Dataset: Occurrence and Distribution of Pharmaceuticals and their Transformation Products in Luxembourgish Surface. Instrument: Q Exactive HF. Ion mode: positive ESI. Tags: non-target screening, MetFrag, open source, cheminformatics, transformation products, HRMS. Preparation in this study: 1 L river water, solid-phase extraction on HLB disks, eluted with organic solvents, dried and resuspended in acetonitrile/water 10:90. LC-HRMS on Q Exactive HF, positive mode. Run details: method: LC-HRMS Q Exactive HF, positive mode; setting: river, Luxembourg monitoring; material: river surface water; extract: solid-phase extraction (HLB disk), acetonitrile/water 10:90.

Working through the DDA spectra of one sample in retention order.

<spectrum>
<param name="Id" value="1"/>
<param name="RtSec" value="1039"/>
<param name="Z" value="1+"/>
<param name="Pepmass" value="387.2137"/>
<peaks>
<ion x="55.054" height="417" assignment="C4H7+"/>
<ion x="57.070" height="1000" assignment="C4H9+"/>
<ion x="59.049" height="84" assignment="C3H7O+"/>
<ion x="83.086" height="481" assignment="C6H11+"/>
<ion x="89.060" height="665" assignment="C4H9O2+"/>
<ion x="98.984" height="738" assignment="H4O4P+"/>
<ion x="101.096" height="946" assignment="C6H13O+"/>
<ion x="125.000" height="193" assignment="C2H6O4P+"/>
<ion x="143.010" height="287" assignment="C2H8O5P+"/>
<ion x="169.026" height="101" assignment="C4H10O5P+"/>
<ion x="187.037" height="551" assignment="C4H12O6P+"/>
<ion x="199.073" height="669" assignment="C6H16O5P+"/>
<ion x="287.125" height="124" assignment="C10H24O7P+"/>
<ion x="387.213" height="228" assignment="precursor"/>
</peaks>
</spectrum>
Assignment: Ion C16H36O8P+, likely [M+H]+ of C16H35O8P; structure open. Likely class: Organic phosphoric acids and derivatives.
Structure candidates for C16H35O8P [M+H]+, most likely first: bis[2-(2-butoxyethoxy)ethyl] hydrogen phosphate, CCCCOCCOCCOP(=O)(O)OCCOCCOCCCC (11%); CCCCOCCOP(=O)(OCCOCCO)OCCOCCCC (in silico) (7%); not listed (82%)

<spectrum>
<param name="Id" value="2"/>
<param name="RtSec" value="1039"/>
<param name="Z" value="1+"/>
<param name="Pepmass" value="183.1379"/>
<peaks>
<ion x="71.086" height="183" assignment="C5H11+"/>
<ion x="81.070" height="212" assignment="C6H9+"/>
<ion x="85.065" height="132" assignment="C5H9O+ loss of C6H10O"/>
<ion x="95.086" height="370" assignment="C7H11+ loss of C4H8O2"/>
<ion x="98.984" height="244"/>
<ion x="99.081" height="184" assignment="C6H11O+ loss of C5H8O"/>
<ion x="109.101" height="249" assignment="C8H13+ loss of C3H6O2"/>
<ion x="123.080" height="217" assignment="C8H11O+ loss of C3H8O"/>
<ion x="123.117" height="150" assignment="C9H15+ loss of C2H4O2"/>
<ion x="127.016" height="220"/>
<ion x="137.133" height="903" assignment="C10H17+ loss of CH2O2"/>
<ion x="155.047" height="120"/>
<ion x="165.128" height="540" assignment="C11H17O+ loss of H2O"/>
<ion x="183.138" height="1000" assignment="precursor"/>
</peaks>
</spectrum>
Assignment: Ion C11H19O2+, likely [M+H]+ of C11H18O2; structure open.

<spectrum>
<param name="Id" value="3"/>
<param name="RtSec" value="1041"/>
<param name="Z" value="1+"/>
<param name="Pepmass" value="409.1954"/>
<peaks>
<ion x="129.052" height="122" assignment="C4H10NaO3+"/>
<ion x="146.982" height="248" assignment="C2H5NaO4P+"/>
<ion x="185.115" height="27"/>
<ion x="191.008" height="118" assignment="C4H9NaO5P+"/>
<ion x="203.044" height="67" assignment="C6H13NaO4P+"/>
<ion x="209.019" height="253" assignment="C4H11NaO6P+"/>
<ion x="221.055" height="40" assignment="C6H15NaO5P+"/>
<ion x="309.107" height="761" assignment="C10H23NaO7P+"/>
<ion x="321.143" height="48" assignment="C12H27NaO6P+ loss of C4H8O2"/>
<ion x="409.196" height="1000" assignment="precursor"/>
</peaks>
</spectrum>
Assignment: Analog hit: a known compound | CCCCOCCOP(=O)(OCCOCCCC)OCCOCCC(C)O | [M+Na]+ | delta -28.0313 | -C2H4. Ion C16H35NaO8P+, neutral C16H35O8P.

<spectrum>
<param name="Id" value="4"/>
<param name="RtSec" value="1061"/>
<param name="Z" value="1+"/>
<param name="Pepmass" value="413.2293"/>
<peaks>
<ion x="55.054" height="287" assignment="C4H7+"/>
<ion x="57.070" height="977" assignment="C4H9+"/>
<ion x="59.049" height="96" assignment="C3H7O+"/>
<ion x="71.049" height="515" assignment="C4H7O+"/>
<ion x="83.086" height="570" assignment="C6H11+"/>
<ion x="98.984" height="372" assignment="H4O4P+"/>
<ion x="101.096" height="1000" assignment="C6H13O+"/>
<ion x="115.075" height="212" assignment="C6H11O2+"/>
<ion x="125.000" height="222" assignment="C2H6O4P+"/>
<ion x="143.011" height="952" assignment="C2H8O5P+"/>
<ion x="199.073" height="431" assignment="C6H16O5P+"/>
<ion x="218.046" height="810"/>
<ion x="243.099" height="893" assignment="C8H20O6P+"/>
<ion x="413.230" height="359" assignment="precursor"/>
</peaks>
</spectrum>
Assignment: Ion C18H38O8P+, likely [M+H]+ of C18H37O8P; structure open. Likely class: Organic phosphoric acids and derivatives.
Structure candidates for C18H37O8P [M+H]+, most likely first: bis(2-butoxyethyl) 2-(4-oxobutoxy)ethyl phosphate, CCCCOCCOP(=O)(OCCOCCCC)OCCOCCCC=O (11%); CCCCOCCOP(=O)(OCCOCCCC)OCCOCCC(C)=O (in silico) (8%); not listed (81%)

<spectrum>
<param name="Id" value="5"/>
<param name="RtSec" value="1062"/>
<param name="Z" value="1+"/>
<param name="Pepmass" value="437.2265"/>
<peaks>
<ion x="80.948" height="17"/>
<ion x="117.091" height="24" assignment="C6H13O2+"/>
<ion x="146.982" height="193" assignment="C2H5NaO4P+"/>
<ion x="157.084" height="65" assignment="C6H14NaO3+"/>
<ion x="203.044" height="40" assignment="C6H13NaO4P+"/>
<ion x="219.039" height="123" assignment="C6H13NaO5P+"/>
<ion x="221.055" height="54" assignment="C6H15NaO5P+"/>
<ion x="237.050" height="82" assignment="C6H15NaO6P+"/>
<ion x="311.126" height="28" assignment="C12H24O7P+"/>
<ion x="321.143" height="75" assignment="C12H27NaO6P+"/>
<ion x="337.139" height="434" assignment="C12H27NaO7P+"/>
<ion x="437.227" height="1000" assignment="precursor"/>
</peaks>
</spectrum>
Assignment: Ion C18H39NaO8P+, likely [M+Na]+ of C18H39O8P; structure open.
Structure candidates for C18H39O8P [M+Na]+, most likely first: bis(2-butoxyethyl) 2-(4-hydroxybutoxy)ethyl phosphate, CCCCOCCOP(=O)(OCCOCCCC)OCCOCCCCO (36%); bis(2-butoxyethyl) 2-(3-hydroxybutoxy)ethyl phosphate, CCCCOCCOP(=O)(OCCOCCCC)OCCOCCC(C)O (25%); bis(2-butoxyethyl) 2-(2-hydroxybutoxy)ethyl phosphate, CCCCOCCOP(=O)(OCCOCCCC)OCCOCC(O)CC (in silico) (4%); not listed (35%)

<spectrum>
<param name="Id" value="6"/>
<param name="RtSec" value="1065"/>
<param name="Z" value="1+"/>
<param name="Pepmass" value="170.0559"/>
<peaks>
<ion x="53.002" height="13" assignment="C3HO+"/>
<ion x="56.013" height="8"/>
<ion x="58.065" height="44" assignment="C3H8N+"/>
<ion x="70.065" height="10" assignment="C4H8N+ loss of C2N2O3"/>
<ion x="84.044" height="125" assignment="C4H6NO+ loss of C2H2N2O2"/>
<ion x="87.019" height="177" assignment="C2H3N2O2+ loss of C4H5NO"/>
<ion x="108.011" height="15"/>
<ion x="127.050" height="117" assignment="C5H7N2O2+ loss of HNCO"/>
<ion x="130.025" height="207" assignment="C3H4N3O3+ loss of C3H4"/>
<ion x="152.038" height="94"/>
<ion x="170.056" height="1000" assignment="precursor"/>
</peaks>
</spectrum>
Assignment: Tentative composition C6H8N3O3+.

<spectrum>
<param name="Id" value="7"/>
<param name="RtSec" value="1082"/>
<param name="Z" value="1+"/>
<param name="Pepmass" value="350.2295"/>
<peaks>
<ion x="139.037" height="222" assignment="C5H8NaO3+"/>
<ion x="247.167" height="35"/>
<ion x="263.161" height="1000" assignment="C14H24NaO3+ loss of C4H9NO"/>
<ion x="350.230" height="252" assignment="precursor"/>
</peaks>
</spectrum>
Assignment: The ion is C18H33NNaO4+. Another ion of the same compound would help confirm this.

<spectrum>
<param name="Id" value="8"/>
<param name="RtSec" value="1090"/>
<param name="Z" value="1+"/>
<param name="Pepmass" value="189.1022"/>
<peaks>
<ion x="95.086" height="10" assignment="C7H11+ loss of C4H2N2O"/>
<ion x="105.070" height="12" assignment="C8H9+ loss of C3H4N2O"/>
<ion x="119.086" height="22" assignment="C9H11+ loss of C2H2N2O"/>
<ion x="121.065" height="7" assignment="C8H9O+ loss of C3H4N2"/>
<ion x="133.065" height="20" assignment="C9H9O+ loss of C2H4N2"/>
<ion x="133.101" height="26" assignment="C10H13+ loss of CN2O"/>
<ion x="143.086" height="9"/>
<ion x="147.081" height="31" assignment="C10H11O+ loss of CH2N2"/>
<ion x="147.117" height="19"/>
<ion x="161.096" height="13"/>
<ion x="161.107" height="8" assignment="C10H13N2+ loss of CO"/>
<ion x="161.133" height="7"/>
<ion x="171.117" height="8"/>
<ion x="189.102" height="1000" assignment="precursor"/>
</peaks>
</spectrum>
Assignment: Tentative composition C11H13N2O+.
Structure candidates for C11H12N2O [M+H]+, most likely first: Antipyrine, Cc1cc(=O)n(-c2ccccc2)n1C (21%); not listed (79%)

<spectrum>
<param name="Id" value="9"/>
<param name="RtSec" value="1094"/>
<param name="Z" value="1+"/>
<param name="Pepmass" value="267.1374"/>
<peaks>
<ion x="95.086" height="121" assignment="C7H11+"/>
<ion x="105.034" height="138" assignment="C7H5O+"/>
<ion x="105.070" height="1000" assignment="C8H9+"/>
<ion x="107.049" height="191" assignment="C7H7O+"/>
<ion x="119.086" height="837" assignment="C9H11+"/>
<ion x="167.086" height="639" assignment="C13H11+"/>
<ion x="207.102" height="119"/>
<ion x="221.132" height="284" assignment="C17H17+ loss of CH2O2"/>
<ion x="231.117" height="449" assignment="C18H15+ loss of 2 H2O"/>
<ion x="249.127" height="534" assignment="C18H17O+ loss of H2O"/>
<ion x="249.148" height="117"/>
<ion x="249.185" height="193"/>
<ion x="253.086" height="172"/>
<ion x="267.139" height="398" assignment="precursor"/>
</peaks>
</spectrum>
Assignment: Tentative composition C18H19O2+.

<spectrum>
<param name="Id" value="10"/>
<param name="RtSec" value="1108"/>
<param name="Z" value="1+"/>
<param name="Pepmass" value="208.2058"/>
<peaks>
<ion x="57.070" height="20" assignment="C4H9+"/>
<ion x="83.085" height="24" assignment="C6H11+"/>
<ion x="85.101" height="16" assignment="C6H13+"/>
<ion x="107.085" height="47" assignment="C8H11+"/>
<ion x="109.101" height="17" assignment="C8H13+ loss of C6H13N"/>
<ion x="121.101" height="22" assignment="C9H13+ loss of C5H13N"/>
<ion x="124.112" height="106" assignment="C8H14N+ loss of C6H12"/>
<ion x="135.117" height="111" assignment="C10H15+ loss of C4H11N"/>
<ion x="149.133" height="18" assignment="C11H17+ loss of C3H9N"/>
<ion x="152.143" height="41" assignment="C10H18N+ loss of C4H8"/>
<ion x="165.151" height="22"/>
<ion x="166.159" height="22" assignment="C11H20N+ loss of C3H6"/>
<ion x="191.180" height="21" assignment="C14H23+ loss of NH3"/>
<ion x="208.206" height="1000" assignment="precursor"/>
</peaks>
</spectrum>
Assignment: Ion C14H26N+, likely [M+H]+ of C14H25N; structure open.

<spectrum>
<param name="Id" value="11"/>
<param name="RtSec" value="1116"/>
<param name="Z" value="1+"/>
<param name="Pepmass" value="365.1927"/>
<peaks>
<ion x="59.049" height="38"/>
<ion x="83.086" height="57" assignment="C6H11+"/>
<ion x="93.070" height="36"/>
<ion x="95.086" height="35"/>
<ion x="99.005" height="1000" assignment="C2H4NaO3+"/>
<ion x="107.086" height="69" assignment="C8H11+"/>
<ion x="109.101" height="34"/>
<ion x="121.101" height="91" assignment="C9H13+"/>
<ion x="135.117" height="325" assignment="C10H15+"/>
<ion x="149.132" height="43" assignment="C11H17+"/>
<ion x="191.179" height="61" assignment="C14H23+"/>
<ion x="231.172" height="35"/>
<ion x="289.177" height="105" assignment="C16H26NaO3+ loss of C2H4O3"/>
<ion x="365.193" height="55" assignment="precursor"/>
</peaks>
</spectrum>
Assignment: Ion C18H30NaO6+, likely [M+Na]+ of C18H30O6; structure open.

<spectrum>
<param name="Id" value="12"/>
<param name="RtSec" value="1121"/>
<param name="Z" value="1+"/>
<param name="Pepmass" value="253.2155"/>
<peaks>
<ion x="57.070" height="225" assignment="C4H9+"/>
<ion x="83.086" height="223" assignment="C6H11+"/>
<ion x="95.086" height="271" assignment="C7H11+"/>
<ion x="107.086" height="211" assignment="C8H11+"/>
<ion x="119.086" height="280" assignment="C9H11+"/>
<ion x="135.117" height="626" assignment="C10H15+"/>
<ion x="141.091" height="620" assignment="C8H13O2+"/>
<ion x="153.127" height="385" assignment="C10H17O+"/>
<ion x="165.055" height="215"/>
<ion x="191.179" height="277" assignment="C14H23+ loss of C2H6O2"/>
<ion x="197.153" height="314" assignment="C12H21O2+ loss of C4H8"/>
<ion x="209.190" height="951" assignment="C14H25O+ loss of C2H4O"/>
<ion x="221.117" height="700"/>
<ion x="253.216" height="1000" assignment="precursor"/>
</peaks>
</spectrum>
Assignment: The ion is C16H29O2+.

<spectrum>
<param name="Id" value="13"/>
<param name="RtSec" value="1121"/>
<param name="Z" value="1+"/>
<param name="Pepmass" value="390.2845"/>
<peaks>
<ion x="83.086" height="173" assignment="C6H11+"/>
<ion x="93.070" height="78" assignment="C7H9+"/>
<ion x="95.086" height="286" assignment="C7H11+"/>
<ion x="103.039" height="239" assignment="C4H7O3+"/>
<ion x="107.086" height="192" assignment="C8H11+"/>
<ion x="109.101" height="185" assignment="C8H13+"/>
<ion x="119.070" height="157" assignment="C5H11O3+"/>
<ion x="121.101" height="213" assignment="C9H13+"/>
<ion x="135.117" height="1000" assignment="C10H15+"/>
<ion x="147.065" height="126" assignment="C6H11O4+"/>
<ion x="149.133" height="124" assignment="C11H17+"/>
<ion x="153.127" height="182" assignment="C10H17O+"/>
<ion x="165.076" height="174" assignment="C6H13O5+"/>
<ion x="191.180" height="223" assignment="C14H23+"/>
</peaks>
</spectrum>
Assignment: Ion C20H40NO6+, likely [M+NH4]+ of C20H36O6; structure open.

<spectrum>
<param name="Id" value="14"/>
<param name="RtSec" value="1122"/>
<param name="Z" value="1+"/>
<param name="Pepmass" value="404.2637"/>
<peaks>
<ion x="69.070" height="57" assignment="C5H9+"/>
<ion x="83.086" height="200" assignment="C6H11+"/>
<ion x="93.070" height="65" assignment="C7H9+"/>
<ion x="95.086" height="129" assignment="C7H11+"/>
<ion x="103.039" height="63" assignment="C4H7O3+"/>
<ion x="107.086" height="201" assignment="C8H11+"/>
<ion x="109.101" height="98" assignment="C8H13+"/>
<ion x="121.050" height="84" assignment="C4H9O4+"/>
<ion x="121.101" height="248" assignment="C9H13+"/>
<ion x="135.117" height="1000" assignment="C10H15+"/>
<ion x="149.133" height="128" assignment="C11H17+"/>
<ion x="153.127" height="65" assignment="C10H17O+"/>
<ion x="191.180" height="235" assignment="C14H23+"/>
<ion x="209.190" height="177" assignment="C14H25O+"/>
</peaks>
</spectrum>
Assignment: Ion C20H38NO7+, likely [M+NH4]+ of C20H34O7; structure open.

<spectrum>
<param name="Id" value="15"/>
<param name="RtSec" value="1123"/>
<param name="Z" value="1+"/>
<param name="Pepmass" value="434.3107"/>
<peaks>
<ion x="83.086" height="171" assignment="C6H11+"/>
<ion x="87.044" height="114" assignment="C4H7O2+"/>
<ion x="95.086" height="326" assignment="C7H11+"/>
<ion x="103.039" height="247" assignment="C4H7O3+"/>
<ion x="107.086" height="189" assignment="C8H11+"/>
<ion x="109.101" height="218" assignment="C8H13+"/>
<ion x="121.101" height="223" assignment="C9H13+"/>
<ion x="135.117" height="1000" assignment="C10H15+"/>
<ion x="149.133" height="131" assignment="C11H17+"/>
<ion x="153.127" height="212" assignment="C10H17O+"/>
<ion x="163.097" height="561" assignment="C7H15O4+"/>
<ion x="191.092" height="157" assignment="C8H15O5+"/>
<ion x="191.180" height="199" assignment="C14H23+"/>
<ion x="209.102" height="320" assignment="C8H17O6+"/>
</peaks>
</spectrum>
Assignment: Ion C22H44NO7+, likely [M+NH4]+ of C22H40O7; structure open.

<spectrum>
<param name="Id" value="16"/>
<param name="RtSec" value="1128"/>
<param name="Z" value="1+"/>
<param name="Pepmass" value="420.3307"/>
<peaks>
<ion x="83.086" height="142" assignment="C6H11+"/>
<ion x="89.060" height="519"/>
<ion x="95.086" height="363" assignment="C7H11+"/>
<ion x="97.065" height="87" assignment="C6H9O+"/>
<ion x="107.086" height="154" assignment="C8H11+"/>
<ion x="109.101" height="244" assignment="C8H13+"/>
<ion x="121.101" height="174" assignment="C9H13+"/>
<ion x="133.086" height="356"/>
<ion x="135.117" height="830" assignment="C10H15+"/>
<ion x="149.132" height="93" assignment="C11H17+"/>
<ion x="153.127" height="255" assignment="C10H17O+"/>
<ion x="177.112" height="102"/>
<ion x="191.179" height="157" assignment="C14H23+"/>
<ion x="195.123" height="1000" assignment="C8H19O5+"/>
</peaks>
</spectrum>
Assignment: Ion C22H46NO6+, likely [M+NH4]+ of C22H42O6; structure open.

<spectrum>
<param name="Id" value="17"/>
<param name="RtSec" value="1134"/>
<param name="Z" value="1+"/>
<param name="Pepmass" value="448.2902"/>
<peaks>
<ion x="57.070" height="50" assignment="C4H9+"/>
<ion x="69.070" height="50" assignment="C5H9+"/>
<ion x="83.086" height="186" assignment="C6H11+"/>
<ion x="93.070" height="66" assignment="C7H9+"/>
<ion x="95.086" height="92" assignment="C7H11+"/>
<ion x="103.039" height="107" assignment="C4H7O3+"/>
<ion x="107.086" height="177" assignment="C8H11+"/>
<ion x="109.101" height="74" assignment="C8H13+"/>
<ion x="121.101" height="231" assignment="C9H13+"/>
<ion x="135.117" height="1000" assignment="C10H15+"/>
<ion x="149.133" height="123" assignment="C11H17+"/>
<ion x="153.127" height="70" assignment="C10H17O+"/>
<ion x="191.179" height="276" assignment="C14H23+"/>
<ion x="209.190" height="101" assignment="C14H25O+"/>
</peaks>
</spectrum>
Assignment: Ion C22H42NO8+, likely [M+NH4]+ of C22H38O8; structure open.

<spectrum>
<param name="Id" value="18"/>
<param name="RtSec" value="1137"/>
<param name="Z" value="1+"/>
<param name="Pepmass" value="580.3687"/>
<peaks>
<ion x="69.070" height="50" assignment="C5H9+"/>
<ion x="83.086" height="160" assignment="C6H11+"/>
<ion x="93.070" height="80" assignment="C7H9+"/>
<ion x="103.039" height="261" assignment="C4H7O3+"/>
<ion x="107.086" height="184" assignment="C8H11+"/>
<ion x="109.101" height="61" assignment="C8H13+"/>
<ion x="121.101" height="222" assignment="C9H13+"/>
<ion x="135.117" height="1000" assignment="C10H15+"/>
<ion x="147.065" height="51" assignment="C6H11O4+"/>
<ion x="149.133" height="128" assignment="C11H17+"/>
<ion x="163.097" height="179" assignment="C7H15O4+"/>
<ion x="191.091" height="54" assignment="C8H15O5+"/>
<ion x="191.179" height="255" assignment="C14H23+"/>
<ion x="209.102" height="143" assignment="C8H17O6+"/>
</peaks>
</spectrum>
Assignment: Ion C28H54NO11+, likely [M+NH4]+ of C28H50O11; structure open.

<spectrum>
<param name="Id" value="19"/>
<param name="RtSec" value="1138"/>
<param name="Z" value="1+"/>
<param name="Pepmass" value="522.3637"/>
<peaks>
<ion x="83.086" height="153" assignment="C6H11+"/>
<ion x="89.060" height="199" assignment="C4H9O2+"/>
<ion x="93.070" height="57" assignment="C7H9+"/>
<ion x="103.039" height="106" assignment="C4H7O3+"/>
<ion x="107.086" height="197" assignment="C8H11+"/>
<ion x="109.101" height="60" assignment="C8H13+"/>
<ion x="121.101" height="220" assignment="C9H13+"/>
<ion x="133.086" height="80" assignment="C6H13O3+"/>
<ion x="135.117" height="1000" assignment="C10H15+"/>
<ion x="149.132" height="121" assignment="C11H17+"/>
<ion x="151.097" height="118" assignment="C6H15O4+"/>
<ion x="163.096" height="51" assignment="C7H15O4+"/>
<ion x="191.179" height="269" assignment="C14H23+"/>
<ion x="195.123" height="154" assignment="C8H19O5+"/>
</peaks>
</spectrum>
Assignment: Ion C26H52NO9+, likely [M+NH4]+ of C26H48O9; structure open.

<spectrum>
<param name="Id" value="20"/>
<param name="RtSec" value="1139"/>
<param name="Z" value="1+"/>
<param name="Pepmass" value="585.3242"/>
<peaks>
<ion x="187.058" height="138" assignment="C6H12NaO5+"/>
<ion x="207.024" height="35"/>
<ion x="229.068" height="119" assignment="C8H14NaO6+"/>
<ion x="231.084" height="1000" assignment="C8H16NaO6+"/>
<ion x="251.050" height="30"/>
<ion x="275.110" height="471" assignment="C10H20NaO7+"/>
<ion x="377.230" height="180" assignment="C20H34NaO5+"/>
<ion x="401.227" height="44"/>
<ion x="421.256" height="391" assignment="C22H38NaO6+"/>
<ion x="585.324" height="275" assignment="precursor"/>
</peaks>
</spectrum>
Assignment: Ion C28H50NaO11+, likely [M+Na]+ of C28H50O11; structure open. Another ion of the same compound would help confirm this.

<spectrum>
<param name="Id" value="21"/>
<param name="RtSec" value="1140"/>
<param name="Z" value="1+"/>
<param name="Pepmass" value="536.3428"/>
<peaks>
<ion x="83.086" height="158" assignment="C6H11+"/>
<ion x="93.070" height="80" assignment="C7H9+"/>
<ion x="95.086" height="51" assignment="C7H11+"/>
<ion x="103.039" height="224" assignment="C4H7O3+"/>
<ion x="107.086" height="186" assignment="C8H11+"/>
<ion x="109.101" height="61" assignment="C8H13+"/>
<ion x="121.101" height="223" assignment="C9H13+"/>
<ion x="135.117" height="1000" assignment="C10H15+"/>
<ion x="147.065" height="55" assignment="C6H11O4+"/>
<ion x="149.133" height="135" assignment="C11H17+"/>
<ion x="163.096" height="133" assignment="C7H15O4+"/>
<ion x="165.076" height="62" assignment="C6H13O5+"/>
<ion x="191.180" height="257" assignment="C14H23+"/>
<ion x="209.102" height="97" assignment="C8H17O6+"/>
</peaks>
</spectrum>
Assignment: Ion C26H50NO10+, likely [M+NH4]+ of C26H46O10; structure open.

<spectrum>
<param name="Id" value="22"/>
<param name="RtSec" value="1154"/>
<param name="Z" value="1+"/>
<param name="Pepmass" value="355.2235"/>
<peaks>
<ion x="55.054" height="414" assignment="C4H7+"/>
<ion x="57.070" height="955" assignment="C4H9+"/>
<ion x="59.049" height="94" assignment="C3H7O+"/>
<ion x="83.086" height="426" assignment="C6H11+"/>
<ion x="98.984" height="287" assignment="H4O4P+"/>
<ion x="101.096" height="877" assignment="C6H13O+"/>
<ion x="105.033" height="72" assignment="C7H5O+"/>
<ion x="125.000" height="108" assignment="C2H6O4P+"/>
<ion x="143.010" height="314" assignment="C2H8O5P+"/>
<ion x="199.073" height="1000" assignment="C6H16O5P+"/>
<ion x="255.136" height="67" assignment="C10H24O5P+"/>
<ion x="337.178" height="63"/>
<ion x="337.218" height="65"/>
<ion x="355.225" height="442" assignment="precursor"/>
</peaks>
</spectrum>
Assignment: Ion C16H36O6P+, likely [M+H]+ of C16H35O6P; structure open. Likely class: Organic phosphoric acids and derivatives.
Structure candidates for C16H35O6P [M+H]+, most likely first: CCCCOCCOP(=O)(OCCCC)OCCOCCCC (in silico) (22%); not listed (78%)

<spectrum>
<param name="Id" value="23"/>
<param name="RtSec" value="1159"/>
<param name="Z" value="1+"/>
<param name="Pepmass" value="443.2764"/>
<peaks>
<ion x="55.054" height="69" assignment="C4H7+"/>
<ion x="57.070" height="210" assignment="C4H9+"/>
<ion x="73.065" height="43" assignment="C4H9O+"/>
<ion x="83.085" height="79" assignment="C6H11+"/>
<ion x="89.060" height="1000" assignment="C4H9O2+"/>
<ion x="90.977" height="91"/>
<ion x="101.096" height="134" assignment="C6H13O+"/>
<ion x="145.122" height="214" assignment="C8H17O2+"/>
<ion x="199.073" height="70" assignment="C6H16O5P+"/>
<ion x="443.276" height="125" assignment="precursor"/>
</peaks>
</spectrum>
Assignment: Ion C20H44O8P+, likely [M+H]+ of C20H43O8P; structure open. Likely class: Organic phosphoric acids and derivatives.
Structure candidates for C20H43O8P [M+H]+, most likely first: CCCCOCCOCCOP(=O)(OCCOCCCC)OCCOCCCC (in silico) (9%); CCCCOCCOCCOP(=O)(OCCCC)OCCOCCOCCCC (in silico) (8%); not listed (83%)

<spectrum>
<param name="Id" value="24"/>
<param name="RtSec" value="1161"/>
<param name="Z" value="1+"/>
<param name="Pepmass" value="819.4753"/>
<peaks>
<ion x="146.982" height="135"/>
<ion x="203.044" height="44"/>
<ion x="221.055" height="46" assignment="C6H15NaO5P+"/>
<ion x="321.143" height="299" assignment="C12H27NaO6P+"/>
<ion x="421.232" height="1000" assignment="C18H39NaO7P+"/>
</peaks>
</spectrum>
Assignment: The ion is C36H78NaO14P2+.

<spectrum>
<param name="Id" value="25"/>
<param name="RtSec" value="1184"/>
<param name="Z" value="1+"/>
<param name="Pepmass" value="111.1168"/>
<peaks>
<ion x="54.993" height="31"/>
<ion x="55.018" height="49"/>
<ion x="55.054" height="339" assignment="C4H7+ loss of C4H8"/>
<ion x="57.070" height="32"/>
<ion x="64.034" height="32"/>
<ion x="68.997" height="499"/>
<ion x="69.070" height="1000" assignment="C5H9+ loss of C3H6"/>
<ion x="70.065" height="34"/>
<ion x="78.994" height="83"/>
<ion x="83.060" height="76"/>
<ion x="83.086" height="37"/>
<ion x="93.070" height="72"/>
<ion x="105.956" height="32"/>
<ion x="111.117" height="53" assignment="precursor"/>
</peaks>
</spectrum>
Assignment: The ion is C8H15+.
Structure candidates for C8H16O [M+H-H2O]+, most likely first: Octanal, CCCCCCCC=O (25%); 2-Octanone, CCCCCCC(C)=O (7%); 1-Octen-3-ol, C=CC(O)CCCCC (4%); not listed (64%)

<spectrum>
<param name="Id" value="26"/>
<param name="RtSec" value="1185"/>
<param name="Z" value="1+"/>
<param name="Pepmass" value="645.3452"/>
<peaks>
<ion x="57.070" height="27" assignment="C4H9+"/>
<ion x="71.086" height="71" assignment="C5H11+"/>
<ion x="85.028" height="25" assignment="C4H5O2+"/>
<ion x="113.133" height="21"/>
<ion x="127.039" height="26" assignment="C6H7O3+"/>
<ion x="141.127" height="19"/>
<ion x="203.053" height="45" assignment="C6H12NaO6+"/>
<ion x="325.162" height="105" assignment="C15H26NaO6+"/>
<ion x="329.084" height="44" assignment="C12H18NaO9+"/>
<ion x="465.282" height="30" assignment="C24H42NaO7+"/>
<ion x="483.293" height="569" assignment="C24H44NaO8+"/>
<ion x="487.215" height="282" assignment="C21H36NaO11+"/>
<ion x="645.346" height="1000" assignment="precursor"/>
</peaks>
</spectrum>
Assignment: Ion C30H54NaO13+, likely [M+Na]+ of C30H54O13; structure open. Likely class: Saccharolipids.

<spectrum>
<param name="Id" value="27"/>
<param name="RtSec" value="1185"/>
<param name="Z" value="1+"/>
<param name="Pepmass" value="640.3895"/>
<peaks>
<ion x="57.070" height="473" assignment="C4H9+"/>
<ion x="69.034" height="30"/>
<ion x="71.086" height="1000" assignment="C5H11+"/>
<ion x="97.029" height="32"/>
<ion x="113.133" height="283" assignment="C8H17+"/>
<ion x="123.117" height="59" assignment="C9H15+"/>
<ion x="127.039" height="144" assignment="C6H7O3+"/>
<ion x="141.127" height="242" assignment="C9H17O+"/>
<ion x="285.169" height="88" assignment="C15H25O5+"/>
</peaks>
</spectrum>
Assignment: Ion C30H58NO13+, likely [M+NH4]+ of C30H54O13; structure open. Likely class: Saccharolipids.

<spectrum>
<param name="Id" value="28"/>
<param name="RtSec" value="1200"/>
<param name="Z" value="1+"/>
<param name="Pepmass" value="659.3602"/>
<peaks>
<ion x="57.070" height="21"/>
<ion x="71.086" height="55" assignment="C5H11+"/>
<ion x="85.028" height="20"/>
<ion x="127.039" height="22"/>
<ion x="203.053" height="42" assignment="C6H12NaO6+"/>
<ion x="325.162" height="55" assignment="C15H26NaO6+"/>
<ion x="329.084" height="50" assignment="C12H18NaO9+"/>
<ion x="339.177" height="61" assignment="C16H28NaO6+"/>
<ion x="479.298" height="29" assignment="C25H44NaO7+"/>
<ion x="487.215" height="103" assignment="C21H36NaO11+"/>
<ion x="497.308" height="609" assignment="C25H46NaO8+"/>
<ion x="501.230" height="201" assignment="C22H38NaO11+"/>
<ion x="659.361" height="1000" assignment="precursor"/>
</peaks>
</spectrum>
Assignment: Ion C31H56NaO13+, likely [M+Na]+ of C31H56O13; structure open. Likely class: Saccharolipids.

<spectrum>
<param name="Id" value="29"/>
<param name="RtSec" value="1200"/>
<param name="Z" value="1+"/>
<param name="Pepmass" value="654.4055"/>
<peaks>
<ion x="57.070" height="402" assignment="C4H9+"/>
<ion x="69.034" height="34"/>
<ion x="71.086" height="1000" assignment="C5H11+"/>
<ion x="85.101" height="302" assignment="C6H13+"/>
<ion x="97.029" height="44" assignment="C5H5O2+"/>
<ion x="113.132" height="139" assignment="C8H17+"/>
<ion x="123.117" height="33"/>
<ion x="127.039" height="156" assignment="C6H7O3+"/>
<ion x="127.148" height="135" assignment="C9H19+"/>
<ion x="137.132" height="51" assignment="C10H17+"/>
<ion x="141.127" height="126" assignment="C9H17O+"/>
<ion x="155.143" height="137" assignment="C10H19O+"/>
<ion x="285.170" height="52" assignment="C15H25O5+"/>
<ion x="299.185" height="40" assignment="C16H27O5+"/>
</peaks>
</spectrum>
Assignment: Ion C31H60NO13+, likely [M+NH4]+ of C31H56O13; structure open. Likely class: Saccharolipids.

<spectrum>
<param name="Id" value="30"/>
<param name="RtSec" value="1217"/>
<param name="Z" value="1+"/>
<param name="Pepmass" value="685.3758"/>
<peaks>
<ion x="71.086" height="38" assignment="C5H11+"/>
<ion x="97.101" height="36" assignment="C7H13+"/>
<ion x="167.032" height="31" assignment="C6H8NaO4+"/>
<ion x="181.159" height="99" assignment="C12H21O+"/>
<ion x="199.170" height="31" assignment="C12H23O2+"/>
<ion x="203.053" height="37" assignment="C6H12NaO6+"/>
<ion x="325.162" height="56" assignment="C15H26NaO6+"/>
<ion x="329.084" height="64" assignment="C12H18NaO9+"/>
<ion x="365.193" height="102" assignment="C18H30NaO6+"/>
<ion x="487.216" height="54"/>
<ion x="505.314" height="38" assignment="C27H46NaO7+"/>
<ion x="523.324" height="690" assignment="C27H48NaO8+"/>
<ion x="527.247" height="214" assignment="C24H40NaO11+"/>
<ion x="685.377" height="1000" assignment="precursor"/>
</peaks>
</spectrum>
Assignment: Ion C33H58NaO13+, likely [M+Na]+ of C33H58O13; structure open. Likely class: Saccharolipids.

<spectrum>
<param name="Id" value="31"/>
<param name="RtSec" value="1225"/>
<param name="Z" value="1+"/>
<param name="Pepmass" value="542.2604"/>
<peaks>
<ion x="55.054" height="122" assignment="C4H7+"/>
<ion x="57.070" height="462" assignment="C4H9+"/>
<ion x="69.070" height="786" assignment="C5H9+"/>
<ion x="71.086" height="276" assignment="C5H11+"/>
<ion x="81.070" height="79" assignment="C6H9+"/>
<ion x="83.086" height="1000" assignment="C6H11+"/>
<ion x="85.101" height="137" assignment="C6H13+"/>
<ion x="95.049" height="132" assignment="C6H7O+"/>
<ion x="97.101" height="946" assignment="C7H13+"/>
<ion x="111.117" height="645" assignment="C8H15+"/>
<ion x="125.133" height="307" assignment="C9H17+"/>
<ion x="139.148" height="115" assignment="C10H19+"/>
<ion x="153.164" height="55" assignment="C11H21+"/>
<ion x="209.227" height="84" assignment="C15H29+"/>
</peaks>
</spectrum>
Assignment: Ion C27H44NO6S2+, likely [M+NH4]+ of C27H40O6S2; structure open. Another ion of the same compound would help confirm this.

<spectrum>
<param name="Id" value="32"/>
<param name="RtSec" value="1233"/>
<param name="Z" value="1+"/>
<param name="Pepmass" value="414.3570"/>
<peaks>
<ion x="55.054" height="42" assignment="C4H7+"/>
<ion x="57.070" height="104" assignment="C4H9+"/>
<ion x="60.056" height="35"/>
<ion x="69.070" height="127" assignment="C5H9+"/>
<ion x="71.086" height="95" assignment="C5H11+"/>
<ion x="83.085" height="187" assignment="C6H11+"/>
<ion x="85.101" height="51" assignment="C6H13+"/>
<ion x="95.086" height="33"/>
<ion x="97.101" height="169" assignment="C7H13+"/>
<ion x="102.055" height="107" assignment="C4H8NO2+"/>
<ion x="104.071" height="1000" assignment="C4H10NO2+"/>
<ion x="111.117" height="137" assignment="C8H15+"/>
<ion x="125.133" height="82" assignment="C9H17+"/>
<ion x="293.283" height="59"/>
</peaks>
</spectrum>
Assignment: The ion is C24H48NO4+. Likely class: Carboxylic acids and derivatives.

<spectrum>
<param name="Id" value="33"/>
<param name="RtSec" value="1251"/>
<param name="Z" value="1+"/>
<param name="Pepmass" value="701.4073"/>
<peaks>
<ion x="57.070" height="33" assignment="C4H9+"/>
<ion x="71.086" height="41" assignment="C5H11+"/>
<ion x="203.053" height="46" assignment="C6H12NaO6+"/>
<ion x="325.162" height="40" assignment="C15H26NaO6+"/>
<ion x="329.084" height="66" assignment="C12H18NaO9+"/>
<ion x="371.163" height="48"/>
<ion x="381.225" height="41" assignment="C19H34NaO6+"/>
<ion x="487.214" height="47" assignment="C21H36NaO11+"/>
<ion x="501.232" height="48" assignment="C22H38NaO11+"/>
<ion x="521.345" height="38" assignment="C28H50NaO7+"/>
<ion x="529.262" height="145" assignment="C24H42NaO11+"/>
<ion x="539.356" height="611" assignment="C28H52NaO8+"/>
<ion x="543.278" height="137" assignment="C25H44NaO11+"/>
<ion x="701.408" height="1000" assignment="precursor"/>
</peaks>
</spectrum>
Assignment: Ion C34H62NaO13+, likely [M+Na]+ of C34H62O13; structure open.
